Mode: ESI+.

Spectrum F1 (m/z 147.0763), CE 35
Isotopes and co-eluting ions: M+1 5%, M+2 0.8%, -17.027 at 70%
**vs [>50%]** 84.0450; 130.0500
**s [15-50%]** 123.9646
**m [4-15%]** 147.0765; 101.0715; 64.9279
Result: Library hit: Glutamine; C5H10N2O3; [M+H]+; C(N)(CCC(N)=O)C(=O)O. Compound class: Organic acids and derivatives > Carboxylic acids and derivatives. RT 12.1 min.
Peak formulas, by exact mass: 84.0450 = C4H6NO+ (loss of CH5NO2); 101.0715 = C4H9N2O+ (loss of CH2O2); 130.0500 = C5H8NO3+ (loss of NH3); 147.0765 = C5H11N2O3+ precursor

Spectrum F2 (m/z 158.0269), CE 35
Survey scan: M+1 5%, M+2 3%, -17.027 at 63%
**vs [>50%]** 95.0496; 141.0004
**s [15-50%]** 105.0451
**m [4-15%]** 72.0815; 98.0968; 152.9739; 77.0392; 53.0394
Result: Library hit: Benzenesulfonamide; C6H7NO2S; [M+H]+; N=S(=O)(O)c1ccccc1. RT 12.3 min.
Peak formulas, by exact mass: 53.0394 = C4H5+; 77.0392 = C6H5+ phenyl; 95.0496 = C6H7O+ (loss of HNOS); 141.0004 = C6H5O2S+ (loss of NH3)

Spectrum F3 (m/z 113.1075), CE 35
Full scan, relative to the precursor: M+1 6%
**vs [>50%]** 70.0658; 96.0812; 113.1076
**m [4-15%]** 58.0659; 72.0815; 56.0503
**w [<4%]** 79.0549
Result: C6H13N2+; most likely C6H12N2 as [M+H]+. No structure assigned. RT 11.8 min.
Peak formulas, by exact mass: 56.0503 = C3H6N+ (loss of C3H7N); 58.0659 = C3H8N+ (loss of C3H5N); 70.0658 = C4H8N+ (loss of C2H5N); 72.0815 = C4H10N+ (loss of C2H3N); 96.0812 = C6H10N+ (loss of NH3); 113.1076 = C6H13N2+ precursor

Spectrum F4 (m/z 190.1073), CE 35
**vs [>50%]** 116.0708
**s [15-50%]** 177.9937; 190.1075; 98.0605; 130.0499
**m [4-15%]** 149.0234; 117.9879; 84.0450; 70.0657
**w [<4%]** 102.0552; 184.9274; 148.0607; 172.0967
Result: Ion formula C8H16NO4+; adduct and structure open. Likely class: Carboxylic acids and derivatives. RT 12.2 min.
Peak formulas, by exact mass: 70.0657 = C4H8N+; 84.0450 = C4H6NO+; 98.0605 = C5H8NO+ (loss of C3H8O3); 116.0708 = C5H10NO2+ (loss of C3H6O2); 130.0499 = C5H8NO3+ (loss of C3H8O); 190.1075 = C8H16NO4+ precursor

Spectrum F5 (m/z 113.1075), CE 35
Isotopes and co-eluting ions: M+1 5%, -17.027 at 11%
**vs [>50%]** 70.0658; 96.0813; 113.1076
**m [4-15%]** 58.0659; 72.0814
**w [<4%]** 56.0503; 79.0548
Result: C6H13N2+; most likely C6H12N2 as [M+H]+. No structure assigned. RT 12.7 min.
Peak formulas, by exact mass: 58.0659 = C3H8N+ (loss of C3H5N); 70.0658 = C4H8N+ (loss of C2H5N); 72.0814 = C4H10N+ (loss of C2H3N); 96.0813 = C6H10N+ (loss of NH3); 113.1076 = C6H13N2+ precursor

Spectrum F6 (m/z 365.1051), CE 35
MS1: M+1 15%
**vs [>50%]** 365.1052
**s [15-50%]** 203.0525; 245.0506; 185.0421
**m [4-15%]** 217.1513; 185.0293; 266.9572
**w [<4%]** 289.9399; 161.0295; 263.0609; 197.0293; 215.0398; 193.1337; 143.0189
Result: Ion formula C12H22NaO11+; adduct and structure open. RT 11.9 min.
Peak formulas, by exact mass: 143.0189 = C2H7O7+; 185.0293 = C4H9O8+; 185.0421 = C6H10NaO5+; 197.0293 = C5H9O8+; 203.0525 = C6H12NaO6+; 215.0398 = C5H11O9+; 245.0506 = C6H13O10+; 263.0609 = C6H15O11+; 365.1052 = C12H22NaO11+ precursor

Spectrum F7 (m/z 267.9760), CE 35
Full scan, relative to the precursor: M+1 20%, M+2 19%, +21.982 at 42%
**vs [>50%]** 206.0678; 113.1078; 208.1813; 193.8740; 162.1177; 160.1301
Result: No annotation. RT 12.7 min.

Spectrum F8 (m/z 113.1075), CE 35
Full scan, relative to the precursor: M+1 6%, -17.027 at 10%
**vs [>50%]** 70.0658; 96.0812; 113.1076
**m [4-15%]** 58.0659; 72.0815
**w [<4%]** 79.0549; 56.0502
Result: C6H13N2+; most likely C6H12N2 as [M+H]+. No structure assigned. RT 12.2 min.
Peak formulas, by exact mass: 58.0659 = C3H8N+ (loss of C3H5N); 70.0658 = C4H8N+ (loss of C2H5N); 72.0815 = C4H10N+ (loss of C2H3N); 96.0812 = C6H10N+ (loss of NH3); 113.1076 = C6H13N2+ precursor

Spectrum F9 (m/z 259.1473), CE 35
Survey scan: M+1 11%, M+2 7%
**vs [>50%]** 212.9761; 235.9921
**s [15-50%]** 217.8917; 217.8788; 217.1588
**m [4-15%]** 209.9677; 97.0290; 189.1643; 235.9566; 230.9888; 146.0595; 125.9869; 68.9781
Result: Unknown. RT 11.8 min.

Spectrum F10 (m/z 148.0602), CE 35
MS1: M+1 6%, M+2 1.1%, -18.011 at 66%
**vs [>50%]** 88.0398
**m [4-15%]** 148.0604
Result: Ion formula C5H10NO4+; adduct and structure open. RT 12.1 min.
Peak formulas, by exact mass: 88.0398 = C3H6NO2+ (loss of C2H4O2); 148.0604 = C5H10NO4+ precursor

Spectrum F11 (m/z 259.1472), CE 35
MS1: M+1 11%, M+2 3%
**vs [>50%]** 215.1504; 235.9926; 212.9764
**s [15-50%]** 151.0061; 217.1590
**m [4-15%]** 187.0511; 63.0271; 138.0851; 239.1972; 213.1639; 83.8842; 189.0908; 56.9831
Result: Unknown. RT 12.4 min.

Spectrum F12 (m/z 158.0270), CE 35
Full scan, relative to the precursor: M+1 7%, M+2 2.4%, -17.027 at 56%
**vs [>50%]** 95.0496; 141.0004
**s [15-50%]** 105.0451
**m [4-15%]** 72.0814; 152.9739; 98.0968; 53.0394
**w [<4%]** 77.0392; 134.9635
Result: [M+H]+ of Benzenesulfonamide (C6H7NO2S); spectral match. c1cccc(S(=N)(=O)O)c1. RT 12.7 min.
Peak formulas, by exact mass: 53.0394 = C4H5+; 77.0392 = C6H5+ phenyl; 95.0496 = C6H7O+ (loss of HNOS); 141.0004 = C6H5O2S+ (loss of NH3)

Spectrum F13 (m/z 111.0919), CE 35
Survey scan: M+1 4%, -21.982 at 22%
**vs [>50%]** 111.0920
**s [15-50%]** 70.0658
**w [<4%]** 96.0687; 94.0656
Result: Ion formula C6H11N2+; adduct and structure open. RT 12.5 min.
Peak formulas, by exact mass: 70.0658 = C4H8N+ (loss of C2H3N); 111.0920 = C6H11N2+ precursor

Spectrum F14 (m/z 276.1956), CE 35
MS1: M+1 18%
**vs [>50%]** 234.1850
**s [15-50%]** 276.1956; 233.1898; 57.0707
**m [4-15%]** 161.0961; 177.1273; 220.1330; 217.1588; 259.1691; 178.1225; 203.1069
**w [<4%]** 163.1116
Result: Ion formula C17H26NO2+; adduct and structure open. RT 12.6 min.
Peak formulas, by exact mass: 57.0707 = C4H9+; 161.0961 = C11H13O+; 177.1273 = C12H17O+ (loss of C5H9NO); 178.1225 = C11H16NO+ (loss of C6H10O); 203.1069 = C13H15O2+ (loss of C4H11N); 217.1588 = C15H21O+ (loss of C2H5NO); 220.1330 = C13H18NO2+ (loss of C4H8); 233.1898 = C16H25O+ (loss of HNCO); 234.1850 = C15H24NO+ (loss of C2H2O); 259.1691 = C17H23O2+ (loss of NH3); 276.1956 = C17H26NO2+ precursor
Candidates for C17H25NO2 [M+H]+, with the chance of each: CC(C)(C)c1cc(C2CC(=O)N2)cc(C(C)(C)C)c1O (in silico), p=0.10; 3-(3,5-ditert-butyl-2-hydroxyphenyl)prop-2-enamide, CC(C)(C)c1cc(C=CC(N)=O)c(O)c(C(C)(C)C)c1, p=0.03; something else, p=0.87

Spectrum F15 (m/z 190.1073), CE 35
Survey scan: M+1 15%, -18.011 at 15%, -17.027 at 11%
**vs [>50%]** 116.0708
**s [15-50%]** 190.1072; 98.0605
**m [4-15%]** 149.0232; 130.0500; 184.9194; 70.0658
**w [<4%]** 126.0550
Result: Ion formula C8H16NO4+; adduct and structure open. Likely class: Carboxylic acids and derivatives. RT 12.0 min.
Peak formulas, by exact mass: 70.0658 = C4H8N+; 98.0605 = C5H8NO+ (loss of C3H8O3); 116.0708 = C5H10NO2+ (loss of C3H6O2); 130.0500 = C5H8NO3+ (loss of C3H8O); 190.1072 = C8H16NO4+ precursor

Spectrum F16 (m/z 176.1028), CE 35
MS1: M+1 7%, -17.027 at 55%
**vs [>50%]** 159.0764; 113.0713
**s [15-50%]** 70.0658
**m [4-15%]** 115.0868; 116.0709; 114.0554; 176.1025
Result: C6H13N3O3, seen as [M+H]+. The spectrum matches Citrulline, NC(=O)NCCCC(N)C(=O)O (MSI level 2). RT 12.4 min.
Peak formulas, by exact mass: 70.0658 = C4H8N+; 113.0713 = C5H9N2O+ (loss of CH5NO2); 114.0554 = C5H8NO2+ (loss of CH6N2O); 115.0868 = C5H11N2O+ (loss of CH3NO2); 116.0709 = C5H10NO2+ (*CCCC(N)C(=O)O); 159.0764 = C6H11N2O3+ (loss of NH3); 176.1025 = C6H14N3O3+ precursor

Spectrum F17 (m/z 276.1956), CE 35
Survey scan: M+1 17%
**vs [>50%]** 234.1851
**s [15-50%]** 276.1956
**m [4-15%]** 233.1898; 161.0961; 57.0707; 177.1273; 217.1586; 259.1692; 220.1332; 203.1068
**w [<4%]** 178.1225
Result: Ion formula C17H26NO2+; adduct and structure open. RT 12.0 min.
Peak formulas, by exact mass: 57.0707 = C4H9+; 161.0961 = C11H13O+; 177.1273 = C12H17O+ (loss of C5H9NO); 203.1068 = C13H15O2+ (loss of C4H11N); 217.1586 = C15H21O+ (loss of C2H5NO); 220.1332 = C13H18NO2+ (loss of C4H8); 233.1898 = C16H25O+ (loss of HNCO); 234.1851 = C15H24NO+ (loss of C2H2O); 259.1692 = C17H23O2+ (loss of NH3); 276.1956 = C17H26NO2+ precursor
Candidates for C17H25NO2 [M+H]+, with the chance of each: CC(C)(C)c1cc(C2CC(=O)N2)cc(C(C)(C)C)c1O (in silico), p=0.10; 3-(3,5-ditert-butyl-2-hydroxyphenyl)prop-2-enamide, CC(C)(C)c1cc(C=CC(N)=O)c(O)c(C(C)(C)C)c1, p=0.03; something else, p=0.87

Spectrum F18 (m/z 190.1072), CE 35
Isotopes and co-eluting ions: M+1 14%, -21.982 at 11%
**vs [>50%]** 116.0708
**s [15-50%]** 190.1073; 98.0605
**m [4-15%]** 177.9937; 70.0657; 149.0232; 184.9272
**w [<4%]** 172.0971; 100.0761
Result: Ion formula C8H16NO4+; adduct and structure open. RT 12.6 min.
Peak formulas, by exact mass: 70.0657 = C4H8N+; 98.0605 = C5H8NO+ (loss of C3H8O3); 116.0708 = C5H10NO2+ (loss of C3H6O2); 190.1073 = C8H16NO4+ precursor

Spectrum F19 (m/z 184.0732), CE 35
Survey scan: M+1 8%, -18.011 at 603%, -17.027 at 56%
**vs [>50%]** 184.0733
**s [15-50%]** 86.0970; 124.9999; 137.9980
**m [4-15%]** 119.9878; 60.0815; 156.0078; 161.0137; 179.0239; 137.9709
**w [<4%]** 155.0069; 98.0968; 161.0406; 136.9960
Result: [M]+ of C5H15NO4P: Phosphocholine, C[N+](C)(C)CCOP(=O)([O-])O. Likely class: Organonitrogen compounds. RT 12.5 min.
Peak formulas, by exact mass: 60.0815 = C3H10N+ protonated trimethylamine; 86.0970 = C5H12N+ (loss of H3PO4); 124.9999 = C2H6O4P+ (loss of C3H9N); 184.0733 = C5H15NO4P+ precursor
Candidates for C5H14NO4P [M]+, with the chance of each: Phosphocholine, C[N+](C)(C)CCOP(=O)([O-])O, p=0.95; something else, p=0.05

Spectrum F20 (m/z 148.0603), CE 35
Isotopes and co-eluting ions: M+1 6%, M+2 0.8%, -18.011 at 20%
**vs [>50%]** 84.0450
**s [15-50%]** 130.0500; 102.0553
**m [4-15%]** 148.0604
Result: Neutral formula C5H9NO4 ([M+H]+); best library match glutamic acid, SMILES O=C(O)CCC(N)C(=O)O. Belongs to Carboxylic acids and derivatives. RT 12.7 min.
Peak formulas, by exact mass: 84.0450 = C4H6NO+ (loss of CH2O2 + H2O); 102.0553 = C4H8NO2+ (loss of CH2O2); 130.0500 = C5H8NO3+ (loss of H2O); 148.0604 = C5H10NO4+ precursor

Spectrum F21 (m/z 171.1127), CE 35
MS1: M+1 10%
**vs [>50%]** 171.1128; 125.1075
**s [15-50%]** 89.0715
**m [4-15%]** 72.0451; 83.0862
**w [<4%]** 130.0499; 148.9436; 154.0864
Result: C8H15N2O2+; most likely C8H14N2O2 as [M+H]+. No structure assigned. RT 12.1 min.
Peak formulas, by exact mass: 72.0451 = C3H6NO+ (loss of C5H9NO); 83.0862 = C6H11+ (loss of C2H4N2O2); 89.0715 = C3H9N2O+ (loss of C5H6O); 125.1075 = C7H13N2+ (loss of CH2O2); 171.1128 = C8H15N2O2+ precursor

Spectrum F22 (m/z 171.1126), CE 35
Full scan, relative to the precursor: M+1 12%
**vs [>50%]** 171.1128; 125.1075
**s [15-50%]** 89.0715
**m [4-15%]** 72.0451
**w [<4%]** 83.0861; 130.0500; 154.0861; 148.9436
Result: Ion formula C8H15N2O2+; adduct and structure open. RT 12.6 min.
Peak formulas, by exact mass: 72.0451 = C3H6NO+ (loss of C5H9NO); 83.0861 = C6H11+ (loss of C2H4N2O2); 89.0715 = C3H9N2O+ (loss of C5H6O); 125.1075 = C7H13N2+ (loss of CH2O2); 154.0861 = C8H12NO2+ (loss of NH3); 171.1128 = C8H15N2O2+ precursor

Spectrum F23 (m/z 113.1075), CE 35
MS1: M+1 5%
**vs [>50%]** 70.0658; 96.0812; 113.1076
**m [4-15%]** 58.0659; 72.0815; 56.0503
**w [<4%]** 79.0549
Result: C6H13N2+; most likely C6H12N2 as [M+H]+. No structure assigned. RT 12.3 min.
Peak formulas, by exact mass: 56.0503 = C3H6N+ (loss of C3H7N); 58.0659 = C3H8N+ (loss of C3H5N); 70.0658 = C4H8N+ (loss of C2H5N); 72.0815 = C4H10N+ (loss of C2H3N); 96.0812 = C6H10N+ (loss of NH3); 113.1076 = C6H13N2+ precursor

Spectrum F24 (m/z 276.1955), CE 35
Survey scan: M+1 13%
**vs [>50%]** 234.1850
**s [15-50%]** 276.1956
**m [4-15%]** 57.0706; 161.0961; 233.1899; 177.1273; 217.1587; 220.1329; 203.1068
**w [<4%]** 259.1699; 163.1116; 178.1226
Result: Ion formula C17H26NO2+; adduct and structure open. RT 11.8 min.
Peak formulas, by exact mass: 57.0706 = C4H9+; 161.0961 = C11H13O+; 177.1273 = C12H17O+ (loss of C5H9NO); 203.1068 = C13H15O2+ (loss of C4H11N); 217.1587 = C15H21O+ (loss of C2H5NO); 220.1329 = C13H18NO2+ (loss of C4H8); 233.1899 = C16H25O+ (loss of HNCO); 234.1850 = C15H24NO+ (loss of C2H2O); 276.1956 = C17H26NO2+ precursor
Candidates for C17H25NO2 [M+H]+, with the chance of each: CC(C)(C)c1cc(C2CC(=O)N2)cc(C(C)(C)C)c1O (in silico), p=0.10; 3-(3,5-ditert-butyl-2-hydroxyphenyl)prop-2-enamide, CC(C)(C)c1cc(C=CC(N)=O)c(O)c(C(C)(C)C)c1, p=0.03; something else, p=0.87

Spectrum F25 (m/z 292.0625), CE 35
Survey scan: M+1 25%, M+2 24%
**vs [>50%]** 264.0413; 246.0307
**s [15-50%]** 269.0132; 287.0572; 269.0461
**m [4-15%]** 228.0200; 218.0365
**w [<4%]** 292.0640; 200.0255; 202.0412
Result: Not annotated. RT 12.4 min.

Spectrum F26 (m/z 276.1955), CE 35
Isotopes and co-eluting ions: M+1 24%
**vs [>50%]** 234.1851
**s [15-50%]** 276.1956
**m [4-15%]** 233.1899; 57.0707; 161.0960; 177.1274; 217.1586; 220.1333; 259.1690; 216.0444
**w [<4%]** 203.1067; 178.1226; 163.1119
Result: Ion formula C17H26NO2+; adduct and structure open. RT 12.4 min.
Peak formulas, by exact mass: 57.0707 = C4H9+; 161.0960 = C11H13O+; 177.1274 = C12H17O+ (loss of C5H9NO); 217.1586 = C15H21O+ (loss of C2H5NO); 220.1333 = C13H18NO2+ (loss of C4H8); 233.1899 = C16H25O+ (loss of HNCO); 234.1851 = C15H24NO+ (loss of C2H2O); 259.1690 = C17H23O2+ (loss of NH3); 276.1956 = C17H26NO2+ precursor
Candidates for C17H25NO2 [M+H]+, with the chance of each: CC(C)(C)c1cc(C2CC(=O)N2)cc(C(C)(C)C)c1O (in silico), p=0.10; 3-(3,5-ditert-butyl-2-hydroxyphenyl)prop-2-enamide, CC(C)(C)c1cc(C=CC(N)=O)c(O)c(C(C)(C)C)c1, p=0.03; something else, p=0.87

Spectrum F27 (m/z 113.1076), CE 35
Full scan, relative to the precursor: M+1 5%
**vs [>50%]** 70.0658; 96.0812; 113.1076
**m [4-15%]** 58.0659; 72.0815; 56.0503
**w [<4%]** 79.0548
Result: C6H13N2+; most likely C6H12N2 as [M+H]+. No structure assigned. RT 12.0 min.
Peak formulas, by exact mass: 56.0503 = C3H6N+ (loss of C3H7N); 58.0659 = C3H8N+ (loss of C3H5N); 70.0658 = C4H8N+ (loss of C2H5N); 72.0815 = C4H10N+ (loss of C2H3N); 96.0812 = C6H10N+ (loss of NH3); 113.1076 = C6H13N2+ precursor

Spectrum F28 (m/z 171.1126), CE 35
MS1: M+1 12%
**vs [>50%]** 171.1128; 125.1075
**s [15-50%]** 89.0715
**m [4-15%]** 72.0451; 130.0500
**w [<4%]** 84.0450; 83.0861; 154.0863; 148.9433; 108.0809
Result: C8H15N2O2+; most likely C8H14N2O2 as [M+H]+. No structure assigned. Likely class: Carboxylic acids and derivatives. RT 12.4 min.
Peak formulas, by exact mass: 72.0451 = C3H6NO+ (loss of C5H9NO); 83.0861 = C6H11+ (loss of C2H4N2O2); 84.0450 = C4H6NO+ (loss of C4H9NO); 89.0715 = C3H9N2O+ (loss of C5H6O); 125.1075 = C7H13N2+ (loss of CH2O2); 154.0863 = C8H12NO2+ (loss of NH3); 171.1128 = C8H15N2O2+ precursor

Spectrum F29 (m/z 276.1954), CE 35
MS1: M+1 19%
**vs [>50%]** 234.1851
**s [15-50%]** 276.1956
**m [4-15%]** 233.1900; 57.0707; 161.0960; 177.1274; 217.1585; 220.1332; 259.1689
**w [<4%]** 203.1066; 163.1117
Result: Ion formula C17H26NO2+; adduct and structure open. RT 12.2 min.
Peak formulas, by exact mass: 57.0707 = C4H9+; 161.0960 = C11H13O+; 177.1274 = C12H17O+ (loss of C5H9NO); 217.1585 = C15H21O+ (loss of C2H5NO); 220.1332 = C13H18NO2+ (loss of C4H8); 233.1900 = C16H25O+ (loss of HNCO); 234.1851 = C15H24NO+ (loss of C2H2O); 259.1689 = C17H23O2+ (loss of NH3); 276.1956 = C17H26NO2+ precursor
Candidates for C17H25NO2 [M+H]+, with the chance of each: CC(C)(C)c1cc(C2CC(=O)N2)cc(C(C)(C)C)c1O (in silico), p=0.10; 3-(3,5-ditert-butyl-2-hydroxyphenyl)prop-2-enamide, CC(C)(C)c1cc(C=CC(N)=O)c(O)c(C(C)(C)C)c1, p=0.03; something else, p=0.87

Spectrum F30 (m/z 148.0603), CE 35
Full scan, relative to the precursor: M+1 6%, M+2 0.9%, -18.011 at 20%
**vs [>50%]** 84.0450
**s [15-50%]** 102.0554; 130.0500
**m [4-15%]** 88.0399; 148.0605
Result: glutamic acid, C5H9NO4, [M+H]+, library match (level 2). SMILES NC(CCC(=O)O)C(=O)O. Class: Organic acids and derivatives / Carboxylic acids and derivatives. RT 12.3 min.
Peak formulas, by exact mass: 84.0450 = C4H6NO+ (loss of CH2O2 + H2O); 102.0554 = C4H8NO2+ (loss of CH2O2); 130.0500 = C5H8NO3+ (loss of H2O); 148.0605 = C5H10NO4+ precursor

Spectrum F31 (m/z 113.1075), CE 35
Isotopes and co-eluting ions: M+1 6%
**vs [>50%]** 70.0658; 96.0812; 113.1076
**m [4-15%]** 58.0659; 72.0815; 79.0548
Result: C6H13N2+; most likely C6H12N2 as [M+H]+. No structure assigned. RT 12.5 min.
Peak formulas, by exact mass: 58.0659 = C3H8N+ (loss of C3H5N); 70.0658 = C4H8N+ (loss of C2H5N); 72.0815 = C4H10N+ (loss of C2H3N); 96.0812 = C6H10N+ (loss of NH3); 113.1076 = C6H13N2+ precursor

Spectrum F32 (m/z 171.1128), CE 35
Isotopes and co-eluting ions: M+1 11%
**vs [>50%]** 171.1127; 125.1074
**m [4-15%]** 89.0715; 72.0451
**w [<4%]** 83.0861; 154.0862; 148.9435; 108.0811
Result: C8H15N2O2+; most likely C8H14N2O2 as [M+H]+. No structure assigned. RT 12.2 min.
Peak formulas, by exact mass: 72.0451 = C3H6NO+ (loss of C5H9NO); 83.0861 = C6H11+ (loss of C2H4N2O2); 89.0715 = C3H9N2O+ (loss of C5H6O); 125.1074 = C7H13N2+ (loss of CH2O2); 154.0862 = C8H12NO2+ (loss of NH3); 171.1127 = C8H15N2O2+ precursor

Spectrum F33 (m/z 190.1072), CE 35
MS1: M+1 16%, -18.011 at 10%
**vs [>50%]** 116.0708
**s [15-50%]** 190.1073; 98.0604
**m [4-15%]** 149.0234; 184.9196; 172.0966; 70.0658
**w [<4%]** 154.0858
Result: Ion formula C8H16NO4+; adduct and structure open. Likely class: Carboxylic acids and derivatives. RT 11.8 min.
Peak formulas, by exact mass: 70.0658 = C4H8N+; 98.0604 = C5H8NO+ (loss of C3H8O3); 116.0708 = C5H10NO2+ (loss of C3H6O2); 172.0966 = C8H14NO3+ (loss of H2O); 190.1073 = C8H16NO4+ precursor

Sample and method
Instrument: Q Exactive
Study design: Stable-isotope probing of natural marine microbial communities from Puget Sound seawater spiked with 13C7,15N-labelled homarine. Particulate samples were collected over a time course (0 to 96 hours) to track homarine degradation products, with unamended seawater as control.
This injection: treatment: 13C7,15N-labelled homarine; material: marine particulate matter on filter; time: 6 hours; setting: Puget Sound seawater, 8 m depth, summer; method: HILIC positive mode DDA; latitude and longitude as deposited: 48.15 N, 123.01 W; dose: 90 nM
Study: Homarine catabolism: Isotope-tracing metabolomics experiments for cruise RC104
